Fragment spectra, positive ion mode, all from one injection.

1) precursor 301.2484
226.2170 999 C14H28NO+ loss of C2H5NO2
227.2199 143
284.2199 61 C16H30NO3+ loss of NH3
301.2483 312 precursor
Result: Ion C16H33N2O3+, likely [M+H]+ of C16H32N2O3; structure open. Likely class: Carboxylic acids and derivatives. Estimated probability 1.00. Retention 273 s.
Chance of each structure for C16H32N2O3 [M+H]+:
2-[2-(dodecanoylamino)ethylamino]acetic acid, CCCCCCCCCCCC(=O)NCCNCC(=O)O, p=15%
not listed, p=85%

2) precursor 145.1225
83.0485 19 C5H7O+ loss of C3H10O
89.0593 122
89.0752 53
101.0570 23
103.0751 67 C5H11O2+ loss of C3H6
109.0953 29
121.0873 49
122.0165 19
125.0928 22
145.1222 999 precursor
Result: Ion C8H17O2+, likely [M+H]+ of C8H16O2; structure open. Estimated probability 0.93. Retention 279 s.
Chance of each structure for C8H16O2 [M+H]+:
Methyl heptanoate, CCCCCCC(=O)OC, p=38%
octanoate, CCCCCCCC(=O)O, p=32%
Hexyl acetate, CCCCCCOC(C)=O, p=6%
not listed, p=24%

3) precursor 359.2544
115.0870 999 C5H11N2O+
116.0706 204 C5H10NO2+
133.0972 172 C5H13N2O2+
226.2160 638 C14H28NO+ loss of C4H7NO4
227.2212 150
287.2700 502 C16H35N2O2+ loss of C2O3
297.2535 627 C17H33N2O2+ loss of CH2O3
298.2574 148
315.2648 308 C17H35N2O3+ loss of CO2
359.2522 206 precursor
Result: Ion C18H35N2O5+, likely [M+H]+ of C18H34N2O5; structure open. Likely class: Carboxylic acids and derivatives. Estimated probability 0.90. Retention 285 s.

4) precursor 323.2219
173.1320 669 C13H17+ loss of C6H14O4
174.1359 125
241.1957 107 C18H25+ loss of CH6O4
259.2061 595 C18H27O+ loss of CH2O2 + H2O
260.2061 90
277.2154 83 C18H29O2+ loss of CH2O2
287.2009 157 C19H27O2+ loss of 2 H2O
288.2047 49
305.2096 186 C19H29O3+ loss of H2O
323.2218 999 precursor
Result: Composition C19H31O4+; not identified further. Estimated probability 0.99. Retention 287 s.

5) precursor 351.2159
159.1182 648 C12H15+ loss of C8H16O5
213.1639 671 C16H21+ loss of C4H10O5
269.1921 969 C19H25O+ loss of CH6O4
271.2037 728 C19H27O+ loss of CH4O4
296.2334 562
317.2142 498
333.2050 999 C20H29O4+ loss of H2O
334.2095 517
335.2245 675
351.2187 637 precursor
Result: Composition C20H31O5+; not identified further. Estimated probability 0.96. Retention 290 s.

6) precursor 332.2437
188.1284 999 C9H18NO3+ loss of C8H16O2
189.1318 72
206.1400 153 C9H20NO4+ loss of C8H14O
332.2439 509 precursor
Result: Ion C17H34NO5+, likely [M+H]+ of C17H33NO5; structure open. Likely class: Fatty Acyls. Estimated probability 0.96. Retention 296 s.
Chance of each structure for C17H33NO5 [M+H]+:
CCCCCCCC(=O)OCCCNC(=O)C(O)C(C)(C)CO (in silico), p=18%
not listed, p=82%

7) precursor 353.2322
167.1074 999 C10H15O2+ loss of C10H18O3
271.2056 315 C19H27O+ loss of CH6O4
272.2150 161
289.2147 580 C19H29O2+ loss of CH2O2 + H2O
290.2213 533
307.2249 528 C19H31O3+ loss of CH2O2
317.2147 502
319.2293 416
333.2121 160
335.2189 627 C20H31O4+ loss of H2O
Result: Composition C20H33O5+; not identified further. Estimated probability 0.99. Retention 301 s.

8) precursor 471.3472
121.1005 469 C9H13+
125.0965 453 C8H13O+
177.1643 450 C13H21+
219.1755 517 C15H23O+
247.1708 699 C16H23O2+
385.0930 488
407.3337 696 C29H43O+ loss of CH2O2 + H2O
435.3156 482
453.3345 999 C30H45O3+ loss of H2O
454.3417 696
Result: Composition C30H47O4+; not identified further. Estimated probability 0.99. Retention 301 s.

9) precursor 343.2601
125.0707 42 C6H9N2O+
127.0853 122 C6H11N2O+
128.0708 126 C6H10NO2+
143.0817 97 C6H11N2O2+
145.0975 80 C6H13N2O2+ loss of C12H22O2
226.2142 182 C14H28NO+ loss of C4H7NO3
251.2470 141 C16H31N2+ loss of C2H4O4
325.2479 999 C18H33N2O3+ loss of H2O
326.2537 188
343.2604 138 precursor
Result: Tentative composition C18H35N2O4+. Estimated probability 0.60. Retention 309 s.

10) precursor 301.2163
100.0765 71
133.1000 126 C10H13+ loss of C10H16O2
145.1039 83
191.1068 73 C12H15O2+ loss of C8H14
193.1215 209 C12H17O2+ loss of C8H12
199.1477 243 C15H19+ loss of C5H10O2
215.1766 122 C16H23+ loss of C4H6O2
246.1591 86
255.2098 384 C19H27+ loss of CH2O2
301.2145 999 precursor
Result: Composition C20H29O2+; not identified further. Estimated probability 0.99. Retention 316 s.

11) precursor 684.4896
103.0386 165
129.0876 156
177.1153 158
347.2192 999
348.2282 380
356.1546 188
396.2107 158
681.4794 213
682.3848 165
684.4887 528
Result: Not annotated. Retention 321 s.

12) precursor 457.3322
181.1251 180
187.1486 551 C14H19+
191.1801 154 C14H23+
223.1727 238
235.1673 181 C15H23O2+
393.3146 466 C28H41O+ loss of CH2O2 + H2O
411.3246 999 C28H43O2+ loss of CH2O2
412.3399 268
439.3157 242 C29H43O3+ loss of H2O
457.3303 950 precursor
Result: Composition C29H45O4+; not identified further. Estimated probability 0.91. Retention 328 s.

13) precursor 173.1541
76.0387 53
83.0839 51 C6H11+ loss of C4H10O2
89.0604 192
95.0873 62 C7H11+ loss of C3H10O2
97.0644 64
101.0627 53
103.0750 83 C5H11O2+ loss of C5H10
117.0904 124 C6H13O2+ loss of C4H8
155.1409 79
173.1547 999 precursor
Result: Ion C10H21O2+, likely [M+H]+ of C10H20O2; structure open. Estimated probability 0.97. Retention 331 s.
Chance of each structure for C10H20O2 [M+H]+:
Methyl nonanoate, CCCCCCCCC(=O)OC, p=38%
Capric acid, CCCCCCCCCC(=O)O, p=29%
not listed, p=33%

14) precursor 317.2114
159.1177 47 C12H15+ loss of C8H14O3
199.1422 37
211.1519 49
213.1235 35
253.1937 164 C19H25+ loss of CH2O2 + H2O
254.1993 68
271.2071 115 C19H27O+ loss of CH2O2
299.2011 218 C20H27O2+ loss of H2O
315.1987 39
317.2122 999 precursor
Result: Composition C20H29O3+; not identified further. Estimated probability 1.00. Retention 334 s.

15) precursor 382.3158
133.0862 101 C6H13O3+
151.0989 30
171.1757 61 C11H23O+
188.1295 132 C9H18NO3+ loss of C10H26O3
215.2012 56
239.1494 93 C10H23O6+ loss of C9H21N
365.2901 999 C19H41O6+ loss of NH3
366.2931 208
367.2939 33
382.3166 88 precursor
Result: Ion C19H44NO6+, likely [M+NH4]+ of C19H40O6; structure open. Likely class: Organooxygen compounds. Estimated probability 0.91. Retention 335 s.
Chance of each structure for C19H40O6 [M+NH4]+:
CC(C)CCCCCCOCCOCCOCCOCCOCCO, p=9%
3,6,9,12,15-Pentaoxatetracosan-1-ol, CCCCCCCCCOCCOCCOCCOCCOCCO, p=6%
CCC(C)CCCCCOCCOCCOCCOCCOCCO, p=6%
not listed, p=79%

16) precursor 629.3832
187.1117 144 C13H15O+
188.1160 21
315.1953 999 C20H27O3+
316.1990 186
317.2090 99 C20H29O3+
319.2264 88 C20H31O3+
Result: Composition C40H53O6+; not identified further. Likely class: Prenol lipids. Estimated probability 0.96. Retention 343 s.

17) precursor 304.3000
91.0552 45 C7H7+
193.1220 18
212.2378 115 C14H30N+ loss of C7H8
213.2420 12
257.2275 16
304.3004 999 precursor
Result: Composition C21H38N+; not identified further. Likely class: Benzene and substituted derivatives. Estimated probability 1.00. Retention 348 s.

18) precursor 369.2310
85.1019 999 C6H13+
99.1170 523 C7H15+
107.0704 445 C4H11O3+
108.0742 58
113.1313 361 C8H17+
114.1344 63
127.1462 209 C9H19+
187.0266 271 C4H11O6S+ loss of C13H26
201.1658 80
289.2773 106
Result: Ion C17H37O6S+, likely [M+H]+ of C17H36O6S; structure open. Likely class: Organic sulfuric acids and derivatives. Estimated probability 0.92. Retention 351 s.
Chance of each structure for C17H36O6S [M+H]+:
2-(2-tridecoxyethoxy)ethyl hydrogen sulfate, CCCCCCCCCCCCCOCCOCCOS(=O)(=O)O, p=27%
2-(2-tridecan-2-yloxyethoxy)ethyl hydrogen sulfate, CCCCCCCCCCCC(C)OCCOCCOS(=O)(=O)O, p=7%
not listed, p=66%

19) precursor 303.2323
124.1187 119
147.1151 155 C11H15+ loss of C9H16O2
149.1354 168
173.1333 191 C13H17+ loss of C7H14O2
193.1188 300
194.1319 133
201.1609 215
257.2275 999 C19H29+ loss of CH2O2
301.2178 128
303.2321 983 precursor
Result: Composition C20H31O2+; not identified further. Estimated probability 0.99. Retention 368 s.
Chance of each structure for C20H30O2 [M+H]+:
(5xi,9xi,13alpha)-Pimara-7,15-dien-18-oic acid, C=CC1(C)CCC2C(=CCC3C(C)(C(=O)O)CCCC23C)C1, p=16%
not listed, p=84%

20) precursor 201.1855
83.0832 80
89.0606 242
110.1097 91
117.0906 82 C6H13O2+ loss of C6H12
131.1081 267 C7H15O2+ loss of C5H10
163.1490 75
178.9928 56
181.1546 29
201.1831 999 precursor
Result: Composition C12H25O2+; not identified further. Likely class: Fatty Acyls. Estimated probability 1.00. Retention 380 s.

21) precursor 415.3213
147.1161 157 C11H15+
149.1331 147 C11H17+
161.1337 184 C12H17+
175.1470 247 C13H19+
195.1399 142 C12H19O2+
221.1559 138 C14H21O2+ loss of C13H22O
268.2648 245
397.3096 999 C27H41O2+ loss of H2O
398.3092 241
415.3203 726 precursor
Result: Composition C27H43O3+; not identified further. Estimated probability 0.93. Retention 385 s.

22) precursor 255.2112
131.0842 32
159.1187 21
173.1326 999 C13H17+ loss of C6H10
174.1361 114
185.1327 202 C14H17+ loss of C5H10
186.1344 31
255.2114 129 precursor
Result: Composition C19H27+; not identified further. Possibly formed in the source. Estimated probability 1.00. Retention 391 s.

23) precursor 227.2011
83.0882 107
125.0978 148 C8H13O+ loss of C6H14O
129.0901 130 C7H13O2+ loss of C7H14
139.1160 118
153.1287 212 C10H17O+ loss of C4H10O
191.1787 808 C14H23+ loss of 2 H2O
192.1811 106
209.1892 999 C14H25O+ loss of H2O
210.1988 92
227.1999 321 precursor
Result: Ion C14H27O2+, likely [M+H]+ of C14H26O2; structure open. Estimated probability 0.92. Retention 395 s.

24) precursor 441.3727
109.1002 294 C8H13+
133.0857 214
133.1021 190 C10H13+
177.1628 275 C13H21+
205.1585 314 C14H21O+
217.1967 294 C16H25+
315.2665 209 C22H35O+ loss of C8H14O
422.3562 209
423.3607 999 C30H47O+ loss of H2O
441.3727 947 precursor
Result: Composition C30H49O2+; not identified further. Likely class: Prenol lipids. Estimated probability 0.99. Retention 408 s.

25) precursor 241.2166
81.0706 238 C6H9+ loss of C9H20O2
111.0800 247 C7H11O+ loss of C8H18O
125.0966 328 C8H13O+ loss of C7H16O
139.1136 303
149.1307 551
153.1276 426 C10H17O+ loss of C5H12O
157.1217 233 C9H17O2+ loss of C6H12
205.1954 710 C15H25+ loss of 2 H2O
223.2049 999 C15H27O+ loss of H2O
241.2167 745 precursor
Result: Composition C15H29O2+; not identified further. Estimated probability 0.99. Retention 415 s.
Chance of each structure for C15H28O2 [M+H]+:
Cyclopentadecanolide, O=C1CCCCCCCCCCCCCCO1, p=7%
not listed, p=93%

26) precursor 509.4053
89.0582 98
133.0849 200
175.1356 69
177.1132 136
221.1418 57
283.1742 87 C12H27O7+
327.2011 999 C14H31O8+ loss of C13H26
328.2123 94
329.2051 52
509.4030 51 precursor
Result: Composition C27H57O8+; not identified further. Another ion of the same compound would help confirm this. Estimated probability 0.93. Retention 416 s.

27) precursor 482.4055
89.0596 41
133.0854 175
177.1117 76
195.1220 25
283.1754 999 C12H27O7+ loss of C13H29N
284.1780 116
465.3787 187 C25H53O7+ loss of NH3
466.3782 79 C24H52NO7+ loss of CH4
482.4075 369 precursor
Result: Ion C25H56NO7+, likely [M+NH4]+ of C25H52O7; structure open. Likely class: Organooxygen compounds. Estimated probability 0.97. Retention 416 s.
Chance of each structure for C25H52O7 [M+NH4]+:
CCCCCCCCCCCCCOCCOCCOCCOCCOCCOCCO, p=30%
CCCCCCCCCCCC(C)OCCOCCOCCOCCOCCOCCO (in silico), p=6%
CCCCCCC(CCCCC)COCCOCCOCCOCCOCCOCCO, p=3%
not listed, p=61%

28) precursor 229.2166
83.0842 33 C6H11+ loss of C8H18O2
85.0993 25 C6H13+ loss of C8H16O2
89.0591 90
103.0733 65 C5H11O2+ loss of C9H18
111.0787 41 C7H11O+ loss of C7H18O
117.0894 39 C6H13O2+ loss of C8H16
125.0976 19 C8H13O+ loss of C6H16O
137.1313 18
145.1218 26 C8H17O2+ loss of C6H12
229.2178 999 precursor
Result: Ion C14H29O2+, likely [M+H]+ of C14H28O2; structure open. Estimated probability 0.94. Retention 421 s.
Chance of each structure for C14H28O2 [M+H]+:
Ethyl dodecanoate, CCCCCCCCCCCC(=O)OCC, p=24%
Myristic acid, CCCCCCCCCCCCCC(=O)O, p=22%
7,11-dimethyldodecanoic acid, CC(C)CCCC(C)CCCCCC(=O)O, p=9%
not listed, p=45%

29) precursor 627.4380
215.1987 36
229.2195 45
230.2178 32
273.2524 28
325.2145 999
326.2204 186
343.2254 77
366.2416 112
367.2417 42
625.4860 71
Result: Composition C40H60NaO4+; not identified further. Estimated probability 0.98. Retention 421 s.

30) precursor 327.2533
83.0765 6
109.1007 26 C8H13+
127.1113 243 C8H15O+
128.1167 16
148.8088 5
201.1447 7
255.1219 5
279.1576 6
283.2583 6
327.2532 999 precursor
Result: Composition C19H35O4+; not identified further. Estimated probability 1.00. Retention 422 s.

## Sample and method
Sample origin: Homo sapiens
Instrument: maXis
Preparation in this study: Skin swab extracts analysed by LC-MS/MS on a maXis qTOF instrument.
Run details: material: skin swab extract
Title: skin swabs
